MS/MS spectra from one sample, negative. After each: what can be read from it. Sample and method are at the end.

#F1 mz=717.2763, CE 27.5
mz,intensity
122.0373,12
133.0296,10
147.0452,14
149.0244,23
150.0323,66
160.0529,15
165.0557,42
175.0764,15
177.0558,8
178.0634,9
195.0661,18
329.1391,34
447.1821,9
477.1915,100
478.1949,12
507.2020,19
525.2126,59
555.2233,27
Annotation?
Ion C36H45O15-, likely [M-H]- of C36H46O15; structure open. Estimated probability 0.99.
Peak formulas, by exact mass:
  555.2233 = C30H35O10-
  525.2126 = C29H33O9-
  507.2020 = C29H31O8-
  477.1915 = C28H29O7-
  447.1821 = C27H27O6-
  329.1391 = C19H21O5-
  195.0661 = C10H11O4-
  177.0558 = C10H9O3-
  175.0764 = C11H11O2-
  165.0557 = C9H9O3-
  160.0529 = C10H8O2-•
  150.0323 = C8H6O3-•
  149.0244 = C8H5O3-
  147.0452 = C9H7O2-
  133.0296 = C8H5O2-
  122.0373 = C7H6O2-•

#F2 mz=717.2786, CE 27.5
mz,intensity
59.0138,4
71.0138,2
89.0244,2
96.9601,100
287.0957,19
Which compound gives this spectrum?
Unassigned.

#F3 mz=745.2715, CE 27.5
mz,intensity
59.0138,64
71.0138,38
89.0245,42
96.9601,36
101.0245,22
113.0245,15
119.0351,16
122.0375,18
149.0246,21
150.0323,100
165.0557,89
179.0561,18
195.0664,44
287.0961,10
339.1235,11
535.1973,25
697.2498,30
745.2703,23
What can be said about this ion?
Level 4: C37H46O16 | [M-H]-.
Peak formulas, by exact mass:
  745.2703 = C37H45O16- (precursor)
  697.2498 = C36H41O14- loss of CH4O2
  535.1973 = C30H31O9-
  339.1235 = C20H19O5-
  195.0664 = C10H11O4-
  179.0561 = C6H11O6-
  165.0557 = C9H9O3-
  150.0323 = C8H6O3-•
  149.0246 = C8H5O3-
  122.0375 = C7H6O2-•
  119.0351 = C4H7O4-
  113.0245 = C5H5O3-
  101.0245 = C4H5O3-
  89.0245 = C3H5O3-
  71.0138 = C3H3O2-
  59.0138 = C2H3O2-

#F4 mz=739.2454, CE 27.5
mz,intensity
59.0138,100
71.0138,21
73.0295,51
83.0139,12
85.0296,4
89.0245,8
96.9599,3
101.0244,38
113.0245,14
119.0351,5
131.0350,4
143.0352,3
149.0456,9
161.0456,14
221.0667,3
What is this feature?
The ion is C34H43O18-. Estimated probability 0.93.
Peak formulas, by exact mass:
  161.0456 = C6H9O5-
  149.0456 = C5H9O5-
  131.0350 = C5H7O4-
  119.0351 = C4H7O4-
  113.0245 = C5H5O3-
  101.0244 = C4H5O3-
  89.0245 = C3H5O3-
  83.0139 = C4H3O2-
  73.0295 = C3H5O2-
  71.0138 = C3H3O2-
  59.0138 = C2H3O2-

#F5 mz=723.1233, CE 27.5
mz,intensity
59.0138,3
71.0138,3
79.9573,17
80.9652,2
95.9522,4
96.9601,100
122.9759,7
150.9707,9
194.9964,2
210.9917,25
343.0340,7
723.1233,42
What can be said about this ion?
Ion C31H31O18S-, likely [M-H]- of C31H32O18S; structure open. Estimated probability 0.99.
Peak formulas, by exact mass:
  723.1233 = C31H31O18S- (precursor)
  343.0340 = C10H15O11S-
  210.9917 = C5H7O7S-
  150.9707 = C3H3O5S-
  122.9759 = C2H3O4S-
  96.9601 = HO4S-

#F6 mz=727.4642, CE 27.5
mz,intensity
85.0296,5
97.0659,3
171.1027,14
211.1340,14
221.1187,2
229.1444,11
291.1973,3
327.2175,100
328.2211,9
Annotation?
Formula only (level 4): ion C39H67O12-; adduct uncertain.
Peak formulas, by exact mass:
  327.2175 = C18H31O5-
  229.1444 = C12H21O4-
  211.1340 = C12H19O3-
  171.1027 = C9H15O3-
  85.0296 = C4H5O2-

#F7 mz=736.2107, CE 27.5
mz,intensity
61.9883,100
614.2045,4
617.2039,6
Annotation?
Unassigned.

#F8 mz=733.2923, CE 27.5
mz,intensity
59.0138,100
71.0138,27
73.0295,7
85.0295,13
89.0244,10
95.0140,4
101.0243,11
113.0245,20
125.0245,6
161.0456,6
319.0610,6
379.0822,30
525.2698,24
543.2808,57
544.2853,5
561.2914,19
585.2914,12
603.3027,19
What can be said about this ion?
Best ion formula, uncertain: C33H49O18-. Estimated probability 0.77.
Peak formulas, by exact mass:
  603.3027 = C29H47O13-
  585.2914 = C29H45O12-
  561.2914 = C27H45O12-
  543.2808 = C27H43O11-
  525.2698 = C27H41O10-
  379.0822 = C21H15O7-
  319.0610 = C19H11O5-
  161.0456 = C6H9O5-
  125.0245 = C6H5O3-
  113.0245 = C5H5O3-
  101.0243 = C4H5O3-
  95.0140 = C5H3O2-
  89.0244 = C3H5O3-
  85.0295 = C4H5O2-
  73.0295 = C3H5O2-
  71.0138 = C3H3O2-
  59.0138 = C2H3O2-

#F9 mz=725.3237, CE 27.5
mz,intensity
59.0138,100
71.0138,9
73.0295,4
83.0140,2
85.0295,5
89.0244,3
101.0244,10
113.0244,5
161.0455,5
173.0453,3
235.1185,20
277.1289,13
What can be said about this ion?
Formula only (level 4): C31H52O16, [M+HCOO]-.
Peak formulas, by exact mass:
  277.1289 = C12H21O7-
  235.1185 = C10H19O6-
  161.0455 = C6H9O5-
  113.0244 = C5H5O3-
  101.0244 = C4H5O3-
  85.0295 = C4H5O2-
  71.0138 = C3H3O2-
  59.0138 = C2H3O2-

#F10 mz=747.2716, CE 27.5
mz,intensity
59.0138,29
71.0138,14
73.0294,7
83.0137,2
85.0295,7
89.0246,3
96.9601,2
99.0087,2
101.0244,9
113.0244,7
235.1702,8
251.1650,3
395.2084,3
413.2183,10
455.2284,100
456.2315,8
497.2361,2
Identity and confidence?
Formula only (level 4): ion C33H47O19-; adduct uncertain.
Peak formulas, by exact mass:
  455.2284 = C23H35O9-
  413.2183 = C21H33O8-
  235.1702 = C15H23O2-
  113.0244 = C5H5O3-
  101.0244 = C4H5O3-
  85.0295 = C4H5O2-
  73.0294 = C3H5O2-
  71.0138 = C3H3O2-
  59.0138 = C2H3O2-

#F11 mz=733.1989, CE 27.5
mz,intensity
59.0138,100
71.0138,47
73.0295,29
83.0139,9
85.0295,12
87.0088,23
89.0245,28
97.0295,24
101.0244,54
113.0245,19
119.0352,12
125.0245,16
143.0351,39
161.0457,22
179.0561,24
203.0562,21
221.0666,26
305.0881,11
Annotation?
C34H37O18- fits the precursor and fragments; [M-H]- of C34H38O18. Structure not assigned.
Peak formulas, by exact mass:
  305.0881 = C12H17O9-
  221.0666 = C8H13O7-
  203.0562 = C8H11O6-
  179.0561 = C6H11O6-
  161.0457 = C6H9O5-
  143.0351 = C6H7O4-
  125.0245 = C6H5O3-
  119.0352 = C4H7O4-
  113.0245 = C5H5O3-
  101.0244 = C4H5O3-
  97.0295 = C5H5O2-
  89.0245 = C3H5O3-
  87.0088 = C3H3O3-
  85.0295 = C4H5O2-
  83.0139 = C4H3O2-
  73.0295 = C3H5O2-
  71.0138 = C3H3O2-
  59.0138 = C2H3O2-

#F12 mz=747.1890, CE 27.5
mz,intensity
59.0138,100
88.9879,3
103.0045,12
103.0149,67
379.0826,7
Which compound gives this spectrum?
Not annotated.

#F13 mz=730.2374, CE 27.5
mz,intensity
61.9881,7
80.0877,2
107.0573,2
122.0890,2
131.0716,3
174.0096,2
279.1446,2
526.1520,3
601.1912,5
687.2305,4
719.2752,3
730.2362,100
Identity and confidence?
No confident match or formula.

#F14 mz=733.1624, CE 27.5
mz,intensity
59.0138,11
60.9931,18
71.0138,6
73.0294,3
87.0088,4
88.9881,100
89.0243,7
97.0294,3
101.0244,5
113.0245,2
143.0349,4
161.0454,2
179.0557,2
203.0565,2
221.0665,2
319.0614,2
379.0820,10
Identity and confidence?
C33H33O19- fits the precursor and fragments; [M-H]- of C33H34O19. Structure not assigned.
Peak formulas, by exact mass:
  379.0820 = C21H15O7-
  143.0349 = C6H7O4-
  101.0244 = C4H5O3-
  89.0243 = C3H5O3-
  88.9881 = C2HO4-
  71.0138 = C3H3O2-
  60.9931 = CHO3-
  59.0138 = C2H3O2-

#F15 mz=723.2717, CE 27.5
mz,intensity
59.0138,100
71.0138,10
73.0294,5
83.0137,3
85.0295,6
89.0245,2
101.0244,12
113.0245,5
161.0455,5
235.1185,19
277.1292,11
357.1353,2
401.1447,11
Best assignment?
Best ion formula, uncertain: C31H47O19-. Estimated probability 0.87.
Peak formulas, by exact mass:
  401.1447 = C18H25O10-
  277.1292 = C12H21O7-
  235.1185 = C10H19O6-
  161.0455 = C6H9O5-
  113.0245 = C5H5O3-
  101.0244 = C4H5O3-
  85.0295 = C4H5O2-
  73.0294 = C3H5O2-
  71.0138 = C3H3O2-
  59.0138 = C2H3O2-

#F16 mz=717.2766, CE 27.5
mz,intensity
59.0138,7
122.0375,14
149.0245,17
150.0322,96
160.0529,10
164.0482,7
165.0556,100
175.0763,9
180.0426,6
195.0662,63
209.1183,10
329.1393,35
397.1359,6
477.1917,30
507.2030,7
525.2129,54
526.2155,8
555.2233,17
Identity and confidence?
Ion C36H45O15-, likely [M-H]- of C36H46O15; structure open. Estimated probability 0.98.
Peak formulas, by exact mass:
  555.2233 = C30H35O10-
  525.2129 = C29H33O9-
  507.2030 = C29H31O8-
  477.1917 = C28H29O7-
  397.1359 = C15H25O12-
  329.1393 = C19H21O5-
  209.1183 = C12H17O3-
  195.0662 = C10H11O4-
  175.0763 = C11H11O2-
  165.0556 = C9H9O3-
  160.0529 = C10H8O2-•
  150.0322 = C8H6O3-•
  149.0245 = C8H5O3-
  122.0375 = C7H6O2-•
  59.0138 = C2H3O2-

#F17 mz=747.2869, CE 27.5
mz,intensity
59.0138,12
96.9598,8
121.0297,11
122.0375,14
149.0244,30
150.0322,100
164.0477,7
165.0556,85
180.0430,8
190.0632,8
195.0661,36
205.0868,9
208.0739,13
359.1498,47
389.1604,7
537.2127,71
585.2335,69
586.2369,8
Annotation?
Ion C37H47O16-, likely [M-H]- of C37H48O16; structure open. Estimated probability 1.00.
Peak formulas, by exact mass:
  585.2335 = C31H37O11-
  537.2127 = C30H33O9-
  389.1604 = C21H25O7-
  359.1498 = C20H23O6-
  208.0739 = C11H12O4-•
  205.0868 = C12H13O3-
  195.0661 = C10H11O4-
  165.0556 = C9H9O3-
  150.0322 = C8H6O3-•
  149.0244 = C8H5O3-
  122.0375 = C7H6O2-•
  121.0297 = C7H5O2-
  59.0138 = C2H3O2-

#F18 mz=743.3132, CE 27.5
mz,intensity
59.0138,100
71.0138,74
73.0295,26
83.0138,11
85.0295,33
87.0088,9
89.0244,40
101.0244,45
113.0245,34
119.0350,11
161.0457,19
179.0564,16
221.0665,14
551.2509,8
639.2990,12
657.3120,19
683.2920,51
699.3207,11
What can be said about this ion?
The ion is C35H51O17-. Estimated probability 0.96.
Peak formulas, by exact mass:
  683.2920 = C33H47O15- loss of C2H4O2
  657.3120 = C32H49O14- loss of C3H2O3
  551.2509 = C28H39O11-
  221.0665 = C8H13O7-
  179.0564 = C6H11O6-
  161.0457 = C6H9O5-
  119.0350 = C4H7O4-
  113.0245 = C5H5O3-
  101.0244 = C4H5O3-
  89.0244 = C3H5O3-
  87.0088 = C3H3O3-
  85.0295 = C4H5O2-
  83.0138 = C4H3O2-
  73.0295 = C3H5O2-
  71.0138 = C3H3O2-
  59.0138 = C2H3O2-

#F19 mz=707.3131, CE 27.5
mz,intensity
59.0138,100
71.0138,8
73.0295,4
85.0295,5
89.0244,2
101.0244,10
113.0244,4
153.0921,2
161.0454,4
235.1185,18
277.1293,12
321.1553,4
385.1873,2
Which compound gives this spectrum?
Best ion formula, uncertain: C32H51O17-. Estimated probability 0.83.
Peak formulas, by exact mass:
  277.1293 = C12H21O7-
  235.1185 = C10H19O6-
  161.0454 = C6H9O5-
  101.0244 = C4H5O3-
  85.0295 = C4H5O2-
  71.0138 = C3H3O2-
  59.0138 = C2H3O2-

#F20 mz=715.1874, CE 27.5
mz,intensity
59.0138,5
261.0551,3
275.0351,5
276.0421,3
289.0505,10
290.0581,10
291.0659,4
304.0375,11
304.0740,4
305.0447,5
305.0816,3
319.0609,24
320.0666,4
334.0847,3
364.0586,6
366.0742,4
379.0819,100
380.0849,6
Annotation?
Ion C34H35O17-, likely [M-H]- of C34H36O17; structure open. Estimated probability 0.99.
Peak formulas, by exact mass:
  379.0819 = C21H15O7-
  319.0609 = C19H11O5-
  291.0659 = C18H11O4-
  290.0581 = C18H10O4-•
  59.0138 = C2H3O2-

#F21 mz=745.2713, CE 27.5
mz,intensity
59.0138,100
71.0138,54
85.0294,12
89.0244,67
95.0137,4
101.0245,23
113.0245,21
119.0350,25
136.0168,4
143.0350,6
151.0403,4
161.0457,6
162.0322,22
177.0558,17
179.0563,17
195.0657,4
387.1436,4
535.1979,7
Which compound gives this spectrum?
Ion C37H45O16-, likely [M-H]- of C37H46O16; structure open. Estimated probability 0.99.
Peak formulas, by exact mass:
  535.1979 = C30H31O9-
  179.0563 = C6H11O6-
  177.0558 = C10H9O3-
  162.0322 = C9H6O3-•
  161.0457 = C6H9O5-
  151.0403 = C8H7O3-
  143.0350 = C6H7O4-
  119.0350 = C4H7O4-
  113.0245 = C5H5O3-
  101.0245 = C4H5O3-
  95.0137 = C5H3O2-
  89.0244 = C3H5O3-
  85.0294 = C4H5O2-
  71.0138 = C3H3O2-
  59.0138 = C2H3O2-

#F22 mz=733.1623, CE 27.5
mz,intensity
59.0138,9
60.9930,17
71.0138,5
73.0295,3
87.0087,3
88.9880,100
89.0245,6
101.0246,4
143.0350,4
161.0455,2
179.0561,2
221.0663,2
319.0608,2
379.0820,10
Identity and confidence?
Formula only (level 4): C33H34O19, [M-H]-.
Peak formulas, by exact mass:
  379.0820 = C21H15O7-
  101.0246 = C4H5O3-
  89.0245 = C3H5O3-
  88.9880 = C2HO4-
  71.0138 = C3H3O2-
  60.9930 = CHO3-
  59.0138 = C2H3O2-

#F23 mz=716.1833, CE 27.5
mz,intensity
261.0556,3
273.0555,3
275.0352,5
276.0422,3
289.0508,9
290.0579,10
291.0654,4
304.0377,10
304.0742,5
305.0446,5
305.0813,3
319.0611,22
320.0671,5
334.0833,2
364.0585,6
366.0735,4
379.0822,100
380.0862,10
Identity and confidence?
Unassigned.

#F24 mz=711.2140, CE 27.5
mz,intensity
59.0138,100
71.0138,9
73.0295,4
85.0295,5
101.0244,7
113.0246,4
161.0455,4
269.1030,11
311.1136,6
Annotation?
Ion C32H39O18-, likely [M+HCOO]- of C31H38O16; structure open. Estimated probability 0.74.
Peak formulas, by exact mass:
  311.1136 = C15H19O7-
  269.1030 = C13H17O6-
  161.0455 = C6H9O5-
  101.0244 = C4H5O3-
  85.0295 = C4H5O2-
  71.0138 = C3H3O2-
  59.0138 = C2H3O2-

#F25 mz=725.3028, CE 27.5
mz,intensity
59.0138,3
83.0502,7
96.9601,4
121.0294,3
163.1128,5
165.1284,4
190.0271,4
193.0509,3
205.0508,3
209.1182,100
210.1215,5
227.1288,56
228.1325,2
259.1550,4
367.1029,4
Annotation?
Best ion formula, uncertain: C35H49O16-. Estimated probability 0.59.
Peak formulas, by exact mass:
  259.1550 = C13H23O5-
  227.1288 = C12H19O4-
  209.1182 = C12H17O3-
  163.1128 = C11H15O-
  83.0502 = C5H7O-

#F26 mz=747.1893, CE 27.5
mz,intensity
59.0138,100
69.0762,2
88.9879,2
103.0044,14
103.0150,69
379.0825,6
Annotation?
No confident match or formula.

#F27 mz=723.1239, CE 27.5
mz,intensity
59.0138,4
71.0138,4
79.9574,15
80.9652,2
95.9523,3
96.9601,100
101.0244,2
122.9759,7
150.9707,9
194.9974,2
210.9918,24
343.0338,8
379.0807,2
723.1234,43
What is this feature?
Ion C31H31O18S-, likely [M-H]- of C31H32O18S; structure open. Estimated probability 0.99.
Peak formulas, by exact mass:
  723.1234 = C31H31O18S- (precursor)
  343.0338 = C10H15O11S-
  210.9918 = C5H7O7S-
  150.9707 = C3H3O5S-
  122.9759 = C2H3O4S-
  96.9601 = HO4S-
  71.0138 = C3H3O2-
  59.0138 = C2H3O2-

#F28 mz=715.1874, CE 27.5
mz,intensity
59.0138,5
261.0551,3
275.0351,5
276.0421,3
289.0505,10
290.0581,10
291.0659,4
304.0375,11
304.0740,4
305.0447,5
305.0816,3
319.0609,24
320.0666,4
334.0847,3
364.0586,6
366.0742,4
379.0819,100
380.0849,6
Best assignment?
Ion C34H35O17-, likely [M-H]- of C34H36O17; structure open. Estimated probability 0.99.
Peak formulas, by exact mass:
  379.0819 = C21H15O7-
  319.0609 = C19H11O5-
  291.0659 = C18H11O4-
  290.0581 = C18H10O4-•
  59.0138 = C2H3O2-

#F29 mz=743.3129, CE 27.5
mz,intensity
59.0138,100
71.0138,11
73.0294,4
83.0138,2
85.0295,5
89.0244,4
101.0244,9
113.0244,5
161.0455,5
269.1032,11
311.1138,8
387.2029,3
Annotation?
Best ion formula, uncertain: C35H51O17-. Estimated probability 0.83.
Peak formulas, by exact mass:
  311.1138 = C15H19O7-
  269.1032 = C13H17O6-
  161.0455 = C6H9O5-
  113.0244 = C5H5O3-
  101.0244 = C4H5O3-
  85.0295 = C4H5O2-
  71.0138 = C3H3O2-
  59.0138 = C2H3O2-

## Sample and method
Study organism: Rostellularia procumbens
Instrument: Q Exactive
Title: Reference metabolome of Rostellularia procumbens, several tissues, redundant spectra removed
